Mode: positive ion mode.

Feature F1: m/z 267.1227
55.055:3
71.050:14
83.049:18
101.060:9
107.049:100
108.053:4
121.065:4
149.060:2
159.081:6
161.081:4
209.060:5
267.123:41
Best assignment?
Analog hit: Phomopsolid B | CC=C(C)C(=O)OC1C=CC(=O)OC1C=CC(O)C(C)O | [M+H-H2O]+ | delta -12.0000 | -C. Ion formula C14H19O5+. Treat the relationship as a lead only. RT = 5.3 min.
Peak formulas, by exact mass: m/z 267.123 C14H19O5+ (precursor) | m/z 149.060 C9H9O2+ | m/z 121.065 C8H9O+ | m/z 107.049 C7H7O+ | m/z 101.060 C5H9O2+ | m/z 83.049 C5H7O+ | m/z 71.050 C4H7O+ | m/z 55.055 C4H7+

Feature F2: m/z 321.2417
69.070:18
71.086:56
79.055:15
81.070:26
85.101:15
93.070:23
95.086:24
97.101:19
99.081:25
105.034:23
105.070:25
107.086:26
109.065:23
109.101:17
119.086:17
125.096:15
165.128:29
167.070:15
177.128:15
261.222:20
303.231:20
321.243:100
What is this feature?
Likely formula C20H32O3 ([M+H]+, ion C20H33O3+). (p = 0.85). RT = 5.6 min.
Peak formulas, by exact mass: m/z 321.243 C20H33O3+ (precursor) | m/z 303.231 C20H31O2+ loss of H2O | m/z 261.222 C18H29O+ loss of C2H4O2 | m/z 177.128 C12H17O+ | m/z 167.070 C9H11O3+ | m/z 165.128 C11H17O+ | m/z 125.096 C8H13O+ | m/z 119.086 C9H11+ | m/z 109.101 C8H13+ | m/z 109.065 C7H9O+ | m/z 107.086 C8H11+ | m/z 105.070 C8H9+ | m/z 105.034 C7H5O+ | m/z 99.081 C6H11O+ | m/z 97.101 C7H13+ | m/z 95.086 C7H11+ | m/z 93.070 C7H9+ | m/z 85.101 C6H13+ | m/z 81.070 C6H9+ | m/z 79.055 C6H7+ | m/z 71.086 C5H11+ | m/z 69.070 C5H9+

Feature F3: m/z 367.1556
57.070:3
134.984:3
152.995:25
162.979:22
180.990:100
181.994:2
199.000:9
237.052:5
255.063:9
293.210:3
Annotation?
No confident match or formula. RT = 5.6 min

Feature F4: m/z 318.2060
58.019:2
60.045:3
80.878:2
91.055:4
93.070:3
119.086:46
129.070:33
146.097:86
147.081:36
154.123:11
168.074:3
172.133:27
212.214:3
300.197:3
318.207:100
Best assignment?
The ion is C19H28NO3+. (p = 0.99). RT = 5.7 min.
Peak formulas, by exact mass: m/z 318.207 C19H28NO3+ (precursor) | m/z 300.197 C19H26NO2+ loss of H2O | m/z 172.133 C9H18NO2+ | m/z 154.123 C9H16NO+ | m/z 147.081 C10H11O+ | m/z 146.097 C10H12N+ | m/z 129.070 C10H9+ | m/z 119.086 C9H11+ | m/z 91.055 C7H7+

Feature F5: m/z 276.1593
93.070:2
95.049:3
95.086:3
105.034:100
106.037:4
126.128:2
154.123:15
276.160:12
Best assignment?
Likely formula C16H21NO3 ([M+H]+, ion C16H22NO3+). (p = 0.77). RT = 5.7 min.
Peak formulas, by exact mass: m/z 276.160 C16H22NO3+ (precursor) | m/z 154.123 C9H16NO+ | m/z 105.034 C7H5O+

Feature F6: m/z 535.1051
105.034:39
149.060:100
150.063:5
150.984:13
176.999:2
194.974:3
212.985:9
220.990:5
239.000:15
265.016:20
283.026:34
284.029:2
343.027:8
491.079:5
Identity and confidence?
Unassigned. RT = 5.8 min

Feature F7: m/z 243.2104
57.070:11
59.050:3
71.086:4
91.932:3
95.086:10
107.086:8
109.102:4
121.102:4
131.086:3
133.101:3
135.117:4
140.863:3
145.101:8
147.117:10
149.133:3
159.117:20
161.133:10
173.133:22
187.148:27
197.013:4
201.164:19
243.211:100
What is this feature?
The ion is C18H27+. (p = 1.00). RT = 5.9 min.
Peak formulas, by exact mass: m/z 243.211 C18H27+ (precursor) | m/z 201.164 C15H21+ loss of C3H6 | m/z 187.148 C14H19+ loss of C4H8 | m/z 173.133 C13H17+ loss of C5H10 | m/z 161.133 C12H17+ loss of C6H10 | m/z 159.117 C12H15+ loss of C6H12 | m/z 149.133 C11H17+ loss of C7H10 | m/z 147.117 C11H15+ loss of C7H12 | m/z 145.101 C11H13+ loss of C7H14 | m/z 135.117 C10H15+ | m/z 133.101 C10H13+ | m/z 131.086 C10H11+ | m/z 121.102 C9H13+ | m/z 109.102 C8H13+ | m/z 107.086 C8H11+ | m/z 95.086 C7H11+ | m/z 71.086 C5H11+ | m/z 57.070 C4H9+
Candidates, with the chance of each: CC(=CCO)C1=CC2=C(CCCC1)CCCC2(C)C as [M+H-H2O]+, p=6% | CC1=CCC2(O)C(C)(C)C3CC1C2(C)CC3=C(C)C as [M+H-H2O]+, p=4% | C=C1C=C2CCC3CCCC2(C3C)C2C1C2(C)C as [M+H]+, p=3% | not listed, p=87%

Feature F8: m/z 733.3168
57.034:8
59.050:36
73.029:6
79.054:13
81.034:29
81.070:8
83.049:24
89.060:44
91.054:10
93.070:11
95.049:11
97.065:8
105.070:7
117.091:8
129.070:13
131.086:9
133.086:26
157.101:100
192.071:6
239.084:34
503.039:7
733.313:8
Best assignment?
Best formula C34H53O15P as [M+H]+; not identified further. RT = 6.0 min.
Peak formulas, by exact mass: m/z 733.313 C34H54O15P+ (precursor) | m/z 239.084 C12H16O3P+ | m/z 157.101 C12H13+ | m/z 133.086 C6H13O3+ | m/z 131.086 C10H11+ | m/z 129.070 C10H9+ | m/z 117.091 C6H13O2+ | m/z 105.070 C8H9+ | m/z 97.065 C6H9O+ | m/z 95.049 C6H7O+ | m/z 93.070 C7H9+ | m/z 91.054 C7H7+ | m/z 89.060 C4H9O2+ | m/z 83.049 C5H7O+ | m/z 81.070 C6H9+ | m/z 81.034 C5H5O+ | m/z 79.054 C6H7+ | m/z 73.029 C3H5O2+ | m/z 59.050 C3H7O+ | m/z 57.034 C3H5O+

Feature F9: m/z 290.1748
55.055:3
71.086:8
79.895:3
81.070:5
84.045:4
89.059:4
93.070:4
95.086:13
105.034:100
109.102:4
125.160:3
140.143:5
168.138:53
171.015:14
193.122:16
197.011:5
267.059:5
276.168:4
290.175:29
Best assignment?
The ion is C17H24NO3+. Class: Benzene and substituted derivatives. (p = 0.99). RT = 6.2 min.
Peak formulas, by exact mass: m/z 290.175 C17H24NO3+ (precursor) | m/z 193.122 C12H17O2+ loss of C5H7NO | m/z 168.138 C10H18NO+ | m/z 140.143 C9H18N+ | m/z 105.034 C7H5O+ | m/z 95.086 C7H11+ | m/z 84.045 C4H6NO+ | m/z 81.070 C6H9+ | m/z 71.086 C5H11+

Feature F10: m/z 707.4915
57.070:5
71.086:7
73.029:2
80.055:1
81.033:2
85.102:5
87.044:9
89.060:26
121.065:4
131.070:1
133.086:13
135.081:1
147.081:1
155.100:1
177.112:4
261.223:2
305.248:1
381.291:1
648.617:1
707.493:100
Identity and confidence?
Likely formula C35H72O12 ([M+Na]+, ion C35H72NaO12+). Class: Organooxygen compounds. Another ion of the same compound would help confirm this. (p = 0.90). RT = 6.9 min.
Peak formulas, by exact mass: m/z 707.493 C35H72NaO12+ (precursor) | m/z 305.248 C20H33O2+ | m/z 261.223 C18H29O+ | m/z 177.112 C8H17O4+ | m/z 147.081 C10H11O+ | m/z 135.081 C9H11O+ | m/z 133.086 C6H13O3+ | m/z 131.070 C6H11O3+ | m/z 121.065 C8H9O+ | m/z 89.060 C4H9O2+ | m/z 87.044 C4H7O2+ | m/z 85.102 C6H13+ | m/z 81.033 C5H5O+ | m/z 73.029 C3H5O2+ | m/z 71.086 C5H11+ | m/z 57.070 C4H9+

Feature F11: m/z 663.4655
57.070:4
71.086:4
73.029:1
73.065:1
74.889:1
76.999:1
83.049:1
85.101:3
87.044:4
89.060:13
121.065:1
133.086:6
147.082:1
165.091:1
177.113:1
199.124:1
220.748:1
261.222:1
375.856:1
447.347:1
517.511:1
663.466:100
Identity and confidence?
Likely formula C33H68O11 ([M+Na]+, ion C33H68NaO11+). Class: Organooxygen compounds. Another ion of the same compound would help confirm this. (p = 0.92). RT = 6.9 min.
Peak formulas, by exact mass: m/z 663.466 C33H68NaO11+ (precursor) | m/z 261.222 C18H29O+ | m/z 177.113 C8H17O4+ | m/z 165.091 C10H13O2+ | m/z 133.086 C6H13O3+ | m/z 121.065 C8H9O+ | m/z 89.060 C4H9O2+ | m/z 87.044 C4H7O2+ | m/z 85.101 C6H13+ | m/z 83.049 C5H7O+ | m/z 73.065 C4H9O+ | m/z 73.029 C3H5O2+ | m/z 71.086 C5H11+ | m/z 57.070 C4H9+

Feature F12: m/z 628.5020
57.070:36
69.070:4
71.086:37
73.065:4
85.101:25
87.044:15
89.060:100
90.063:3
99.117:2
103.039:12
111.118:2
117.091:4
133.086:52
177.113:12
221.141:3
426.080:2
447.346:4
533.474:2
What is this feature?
Likely formula C32H66O10 ([M+NH4]+, ion C32H70NO10+). Class: Organooxygen compounds. (p = 0.96). RT = 7.4 min.
Peak formulas, by exact mass: m/z 177.113 C8H17O4+ | m/z 133.086 C6H13O3+ | m/z 103.039 C4H7O3+ | m/z 89.060 C4H9O2+ | m/z 87.044 C4H7O2+ | m/z 85.101 C6H13+ | m/z 71.086 C5H11+ | m/z 57.070 C4H9+
Candidates for C32H66O10 [M+NH4]+, with the chance of each: CCCCCCCCCCCCCCOCCOCCOCCOCCOCCOCCOCCOCCOCCO, p=50% | not listed, p=50%

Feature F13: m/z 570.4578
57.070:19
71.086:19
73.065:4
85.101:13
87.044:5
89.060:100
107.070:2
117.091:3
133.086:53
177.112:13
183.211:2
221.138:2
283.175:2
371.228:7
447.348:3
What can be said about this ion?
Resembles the [M+NH4]+ spectrum of Polidocanol (CCCCCCCCCCCCOCCOCCOCCOCCOCCOCCOCCOCCOCCO, m/z 600.4681); the precursor differs by -CH2O. Likely C29H60O9, observed as [M+NH4]+. Treat the relationship as a lead only. RT = 7.5 min.
Peak formulas, by exact mass: m/z 283.175 C12H27O7+ | m/z 221.138 C10H21O5+ | m/z 183.211 C13H27+ | m/z 177.112 C8H17O4+ | m/z 133.086 C6H13O3+ | m/z 117.091 C6H13O2+ | m/z 107.070 C4H11O3+ | m/z 89.060 C4H9O2+ | m/z 87.044 C4H7O2+ | m/z 85.101 C6H13+ | m/z 73.065 C4H9O+ | m/z 71.086 C5H11+ | m/z 57.070 C4H9+

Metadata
Acquired on: Q Exactive
Run details: run type: blank; method: C18 RP-UHPLC Q Exactive positive
Study: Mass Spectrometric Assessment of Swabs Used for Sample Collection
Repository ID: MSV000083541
